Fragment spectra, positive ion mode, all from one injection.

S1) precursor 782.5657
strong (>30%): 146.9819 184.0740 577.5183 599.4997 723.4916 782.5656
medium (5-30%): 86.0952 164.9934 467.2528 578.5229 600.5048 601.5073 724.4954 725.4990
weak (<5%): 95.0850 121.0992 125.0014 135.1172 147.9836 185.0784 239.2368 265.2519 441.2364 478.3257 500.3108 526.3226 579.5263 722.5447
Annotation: Likely formula C42H82NO8P ([M+Na]+, ion C42H82NNaO8P+). Class: Glycerophospholipids. (p = 0.96). Observed at 5.6 min.
Peaks:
- 146.9819 C2H5NaO4P+
- 467.2528 C23H41NaO6P+
- 599.4997 C37H68NaO4+
- 723.4916 C39H73NaO8P+ (C3H9N lost)
- 782.5656 C42H82NNaO8P+ precursor

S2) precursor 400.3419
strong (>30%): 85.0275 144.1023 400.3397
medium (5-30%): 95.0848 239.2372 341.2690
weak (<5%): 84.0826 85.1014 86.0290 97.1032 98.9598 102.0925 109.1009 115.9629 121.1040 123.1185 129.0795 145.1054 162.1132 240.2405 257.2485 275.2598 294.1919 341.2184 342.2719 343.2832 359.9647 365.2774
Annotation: CAR 16:0, C23H45NO4, [M+H]+; acylcarnitine by its class-specific fragments. Branching and the place of the chain on the backbone are not determined. Observed at 4.0 min.
Peaks:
- 85.0275 C4H5O2+
- 95.0848 C7H11+
- 109.1009 C8H13+
- 144.1023 C7H14NO2+
- 239.2372 C16H31O+
- 341.2690 C20H37O4+ (C3H9N lost)
- 400.3397 C23H46NO4+ precursor

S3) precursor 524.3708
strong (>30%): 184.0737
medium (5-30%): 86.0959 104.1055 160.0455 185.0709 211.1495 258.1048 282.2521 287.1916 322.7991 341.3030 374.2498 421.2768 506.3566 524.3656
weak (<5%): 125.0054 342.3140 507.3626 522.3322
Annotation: LPC 18:0, C26H54NO7P, [M+H]+; lysophosphatidylcholine by its class-specific fragments. Observed at 5.0 min.
Peaks:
- 86.0959 C5H12N+
- 184.0737 C5H15NO4P+
- 341.3030 C21H41O3+
- 342.3140 C24H40N+
- 524.3656 C26H55NO7P+ precursor

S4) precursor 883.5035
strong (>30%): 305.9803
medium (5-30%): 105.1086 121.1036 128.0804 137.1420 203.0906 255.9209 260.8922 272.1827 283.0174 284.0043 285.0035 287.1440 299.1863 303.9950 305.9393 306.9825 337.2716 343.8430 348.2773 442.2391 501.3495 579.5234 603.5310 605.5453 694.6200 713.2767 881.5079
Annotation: Unknown. Observed at 5.2 min.

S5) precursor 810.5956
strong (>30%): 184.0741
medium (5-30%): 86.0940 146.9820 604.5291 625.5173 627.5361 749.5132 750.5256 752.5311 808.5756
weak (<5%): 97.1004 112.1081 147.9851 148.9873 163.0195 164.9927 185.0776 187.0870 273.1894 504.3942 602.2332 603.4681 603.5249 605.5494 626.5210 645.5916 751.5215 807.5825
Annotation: Likely formula C46H84NO8P ([M+H]+, ion C46H85NO8P+). Class: Glycerophospholipids. (p = 0.90). Observed at 5.9 min.
Peaks:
- 184.0741 C5H15NO4P+
- 604.5291 C38H70NO4+
- 605.5494 C39H73O4+
- 627.5361 C41H71O4+

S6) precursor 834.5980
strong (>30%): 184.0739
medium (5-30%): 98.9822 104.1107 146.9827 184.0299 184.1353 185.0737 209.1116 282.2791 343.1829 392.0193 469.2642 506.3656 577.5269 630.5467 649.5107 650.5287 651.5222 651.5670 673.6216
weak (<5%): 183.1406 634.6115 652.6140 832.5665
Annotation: Likely formula C48H84NO8P ([M+H]+, ion C48H85NO8P+). Class: Glycerophospholipids. (p = 0.99). Observed at 6.1 min.
Peaks:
- 184.0739 C5H15NO4P+
- 282.2791 C18H36NO+
- 630.5467 C40H72NO4+
- 634.6115 C41H80NO3+

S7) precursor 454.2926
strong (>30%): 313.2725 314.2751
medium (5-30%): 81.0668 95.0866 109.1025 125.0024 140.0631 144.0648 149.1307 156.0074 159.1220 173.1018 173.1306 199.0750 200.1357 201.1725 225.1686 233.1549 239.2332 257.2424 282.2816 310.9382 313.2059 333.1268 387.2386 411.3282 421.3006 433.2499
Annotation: Level 3: LPE 16:0 | C21H44NO7P | [M+H]+. Observed at 3.6 min.
Peaks:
- 144.0648 C6H10NO3+
- 199.0750 C13H11O2+
- 313.2725 C19H37O3+

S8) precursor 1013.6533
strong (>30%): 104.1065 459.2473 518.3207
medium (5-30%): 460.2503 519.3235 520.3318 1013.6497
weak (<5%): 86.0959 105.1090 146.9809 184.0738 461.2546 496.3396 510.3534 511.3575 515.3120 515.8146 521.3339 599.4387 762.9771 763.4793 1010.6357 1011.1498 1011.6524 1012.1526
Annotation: Ion formula C48H100N2NaO14P2+; adduct and structure open. Class: Glycerophospholipids. (p = 0.99). Observed at 3.6 min.
Peaks:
- 104.1065 C5H14NO+
- 1013.6497 C48H100N2NaO14P2+ precursor

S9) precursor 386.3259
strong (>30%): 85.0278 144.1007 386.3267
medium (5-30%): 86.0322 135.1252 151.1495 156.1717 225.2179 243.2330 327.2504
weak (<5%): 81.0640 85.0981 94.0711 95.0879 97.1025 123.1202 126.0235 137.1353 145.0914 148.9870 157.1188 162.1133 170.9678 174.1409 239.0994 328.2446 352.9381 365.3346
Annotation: Lipid: CAR 15:0 (C22H43NO4, [M+H]+). Observed at 3.5 min.
Peaks:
- 85.0278 C4H5O2+
- 162.1133 C7H16NO3+
- 243.2330 C15H31O2+
- 386.3267 C22H44NO4+ precursor

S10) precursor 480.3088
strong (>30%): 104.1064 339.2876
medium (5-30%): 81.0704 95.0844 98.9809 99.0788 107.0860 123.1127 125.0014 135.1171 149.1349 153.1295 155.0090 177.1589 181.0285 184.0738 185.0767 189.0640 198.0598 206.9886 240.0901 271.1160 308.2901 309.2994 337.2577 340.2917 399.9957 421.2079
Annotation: Ion formula C23H47NO7P+; adduct and structure open. Class: Glycerophospholipids. (p = 0.99). Observed at 3.7 min.
Peaks:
- 81.0704 C6H9+
- 104.1064 C5H14NO+
- 107.0860 C8H11+
- 135.1171 C10H15+
- 184.0738 C5H15NO4P+
- 339.2876 C21H39O3+

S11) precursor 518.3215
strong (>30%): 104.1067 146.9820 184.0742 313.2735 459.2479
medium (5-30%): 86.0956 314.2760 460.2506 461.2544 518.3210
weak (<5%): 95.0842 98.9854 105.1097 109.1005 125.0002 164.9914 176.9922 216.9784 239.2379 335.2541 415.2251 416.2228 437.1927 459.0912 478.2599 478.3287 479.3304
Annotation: Level 3: C24H50NO7P | [M+Na]+ | LPC 16:0 or isomer. Compound class: lysophosphatidylcholine. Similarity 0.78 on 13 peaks. Possibly an in-source product of S8. Observed at 3.7 min.
Peaks:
- 86.0956 C5H12N+
- 104.1067 C5H14NO+
- 109.1005 C8H13+
- 146.9820 C2H5NaO4P+
- 176.9922 C3H7NaO5P+
- 313.2735 C19H37O3+
- 459.2479 C21H41NaO7P+ (C3H9N lost)
- 518.3210 C24H50NNaO7P+ precursor

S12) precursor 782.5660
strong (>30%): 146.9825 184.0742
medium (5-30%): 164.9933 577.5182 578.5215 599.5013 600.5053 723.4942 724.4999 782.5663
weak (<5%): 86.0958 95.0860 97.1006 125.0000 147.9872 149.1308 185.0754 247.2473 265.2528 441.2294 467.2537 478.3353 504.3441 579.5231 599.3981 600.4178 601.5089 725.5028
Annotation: Ion formula C42H82NNaO8P+; adduct and structure open. Class: Glycerophospholipids. (p = 0.97). Observed at 6.2 min.
Peaks:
- 146.9825 C2H5NaO4P+
- 723.4942 C39H73NaO8P+ (C3H9N lost)
- 782.5663 C42H82NNaO8P+ precursor

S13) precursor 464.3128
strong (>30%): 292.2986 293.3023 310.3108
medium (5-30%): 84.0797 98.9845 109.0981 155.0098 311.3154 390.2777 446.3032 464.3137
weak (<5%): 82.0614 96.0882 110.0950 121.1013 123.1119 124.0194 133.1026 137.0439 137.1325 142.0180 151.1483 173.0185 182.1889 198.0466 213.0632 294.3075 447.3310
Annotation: Likely formula C23H46NO6P ([M+H]+, ion C23H47NO6P+). Class: Glycerophospholipids. (p = 0.96). Observed at 3.9 min.
Peaks:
- 98.9845 H4O4P+
- 121.1013 C9H13+
- 155.0098 C3H8O5P+
- 292.2986 C20H38N+
- 310.3108 C20H40NO+
- 390.2777 C20H41NO4P+ (C3H6O2 lost)
- 446.3032 C23H45NO5P+ (H2O lost)
- 464.3137 C23H47NO6P+ precursor
Structure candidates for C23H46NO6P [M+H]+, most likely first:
- CCCCCC=CCC=CCCCCCCCCNCCOP(=O)(O)OCC(O)CO (in silico) (14%)
- something else (86%)

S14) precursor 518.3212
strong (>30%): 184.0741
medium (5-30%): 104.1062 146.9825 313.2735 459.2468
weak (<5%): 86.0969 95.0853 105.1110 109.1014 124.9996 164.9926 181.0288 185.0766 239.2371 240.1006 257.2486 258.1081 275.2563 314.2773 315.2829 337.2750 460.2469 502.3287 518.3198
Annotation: Ion formula C24H50NNaO7P+; adduct and structure open. Class: Glycerophospholipids. (p = 1.00). Observed at 3.5 min.
Peaks:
- 86.0969 C5H12N+
- 104.1062 C5H14NO+
- 146.9825 C2H5NaO4P+
- 313.2735 C19H37O3+
- 459.2468 C21H41NaO7P+ (C3H9N lost)
- 518.3198 C24H50NNaO7P+ precursor

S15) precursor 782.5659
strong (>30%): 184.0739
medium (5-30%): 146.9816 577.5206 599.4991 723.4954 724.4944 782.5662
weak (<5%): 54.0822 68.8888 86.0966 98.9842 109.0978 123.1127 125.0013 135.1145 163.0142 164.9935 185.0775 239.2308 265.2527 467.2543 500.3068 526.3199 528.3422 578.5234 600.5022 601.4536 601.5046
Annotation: Ion formula C42H82NNaO8P+; adduct and structure open. Class: Glycerophospholipids. (p = 0.97). Observed at 5.2 min.
Peaks:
- 86.0966 C5H12N+
- 146.9816 C2H5NaO4P+
- 577.5206 C37H69O4+
- 599.4991 C37H68NaO4+
- 723.4954 C39H73NaO8P+ (C3H9N lost)
- 782.5662 C42H82NNaO8P+ precursor

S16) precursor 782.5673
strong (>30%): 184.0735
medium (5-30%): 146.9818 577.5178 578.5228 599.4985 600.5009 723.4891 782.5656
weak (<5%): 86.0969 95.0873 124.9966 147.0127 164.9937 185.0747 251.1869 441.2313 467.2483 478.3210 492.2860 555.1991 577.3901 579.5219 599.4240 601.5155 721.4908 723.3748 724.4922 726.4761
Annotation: Ion formula C42H82NNaO8P+; adduct and structure open. Class: Glycerophospholipids. (p = 0.97). Observed at 5.0 min.
Peaks:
- 146.9818 C2H5NaO4P+
- 599.4985 C37H68NaO4+
- 782.5656 C42H82NNaO8P+ precursor

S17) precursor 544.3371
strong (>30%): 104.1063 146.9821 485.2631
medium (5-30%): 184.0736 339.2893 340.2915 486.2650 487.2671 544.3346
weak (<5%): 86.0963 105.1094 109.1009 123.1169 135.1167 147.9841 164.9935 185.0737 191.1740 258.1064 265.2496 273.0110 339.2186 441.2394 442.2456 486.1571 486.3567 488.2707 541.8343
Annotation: Ion formula C26H52NNaO7P+; adduct and structure open. Class: Glycerophospholipids. (p = 1.00). Observed at 3.8 min.
Peaks:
- 104.1063 C5H14NO+
- 146.9821 C2H5NaO4P+
- 339.2893 C21H39O3+
- 485.2631 C23H43NaO7P+ (C3H9N lost)
- 544.3346 C26H52NNaO7P+ precursor

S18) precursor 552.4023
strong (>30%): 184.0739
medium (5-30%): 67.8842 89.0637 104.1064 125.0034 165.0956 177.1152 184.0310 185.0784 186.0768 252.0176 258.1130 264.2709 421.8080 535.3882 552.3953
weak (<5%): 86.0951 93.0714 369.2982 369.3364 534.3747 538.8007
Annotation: Fragments are those of a lysophosphatidylcholine. Mass fits LPC 20:0, C28H58NO7P, as [M+H]+. Branching and the place of the chain on the backbone are not determined. Observed at 5.2 min.
Peaks:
- 104.1064 C5H14NO+
- 184.0739 C5H15NO4P+

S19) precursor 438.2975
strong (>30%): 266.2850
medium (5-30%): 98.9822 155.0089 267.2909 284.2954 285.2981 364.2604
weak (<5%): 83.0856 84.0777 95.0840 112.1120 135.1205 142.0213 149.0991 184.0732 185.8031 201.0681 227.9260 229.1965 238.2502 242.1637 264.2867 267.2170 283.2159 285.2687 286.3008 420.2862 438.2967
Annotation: Likely formula C21H44NO6P ([M+H]+, ion C21H45NO6P+). Class: Glycerophospholipids. (p = 0.93). Observed at 3.8 min.
Peaks:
- 184.0732 C5H15NO4P+
- 266.2850 C18H36N+
- 284.2954 C18H38NO+
- 364.2604 C18H39NO4P+ (C3H6O2 lost)
- 420.2862 C21H43NO5P+ (H2O lost)
- 438.2967 C21H45NO6P+ precursor

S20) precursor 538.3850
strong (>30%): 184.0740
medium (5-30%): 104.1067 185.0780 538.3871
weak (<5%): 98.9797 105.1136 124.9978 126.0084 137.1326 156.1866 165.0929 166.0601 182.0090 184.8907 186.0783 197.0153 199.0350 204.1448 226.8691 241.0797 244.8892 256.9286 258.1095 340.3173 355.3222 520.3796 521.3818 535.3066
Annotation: Fragments are those of a lysophosphatidylcholine. Mass fits LPC 19:0, C27H56NO7P, as [M+H]+. The spectrum gives chain length, not branching or attachment site. Observed at 4.7 min.
Peaks:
- 104.1067 C5H14NO+
- 184.0740 C5H15NO4P+
- 538.3871 C27H57NO7P+ precursor

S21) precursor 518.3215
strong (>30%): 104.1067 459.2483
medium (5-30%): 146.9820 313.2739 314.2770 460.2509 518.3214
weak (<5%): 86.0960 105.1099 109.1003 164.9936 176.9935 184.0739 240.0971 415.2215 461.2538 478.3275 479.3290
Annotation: C24H50NO7P, [M+Na]+: LPC 16:0 or an isomer (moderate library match). Branching and the place of the chain on the backbone are not determined. Belongs to lysophosphatidylcholine. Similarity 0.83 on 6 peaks. Observed at 3.6 min.
Peaks:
- 86.0960 C5H12N+
- 104.1067 C5H14NO+
- 109.1003 C8H13+
- 146.9820 C2H5NaO4P+
- 313.2739 C19H37O3+
- 415.2215 C19H37NaO6P+
- 459.2483 C21H41NaO7P+ (C3H9N lost)
- 518.3214 C24H50NNaO7P+ precursor

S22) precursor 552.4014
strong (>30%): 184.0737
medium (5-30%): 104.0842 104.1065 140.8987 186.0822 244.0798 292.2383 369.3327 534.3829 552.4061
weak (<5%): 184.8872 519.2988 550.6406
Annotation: LPC 20:0, C28H58NO7P, [M+H]+; lysophosphatidylcholine by its class-specific fragments. The spectrum gives chain length, not branching or attachment site. Observed at 5.2 min.
Peaks:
- 104.1065 C5H14NO+
- 184.0737 C5H15NO4P+
- 552.4061 C28H59NO7P+ precursor

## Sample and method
Sample origin: Mus musculus
Instrument: impact
Study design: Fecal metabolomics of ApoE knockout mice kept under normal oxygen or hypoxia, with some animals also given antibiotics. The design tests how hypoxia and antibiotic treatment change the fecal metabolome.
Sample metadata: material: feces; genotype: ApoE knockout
Project: ApoE-Knockout Mice Hypoxia Antibiotics
Keywords: Fecal, Mouse, Hypoxia
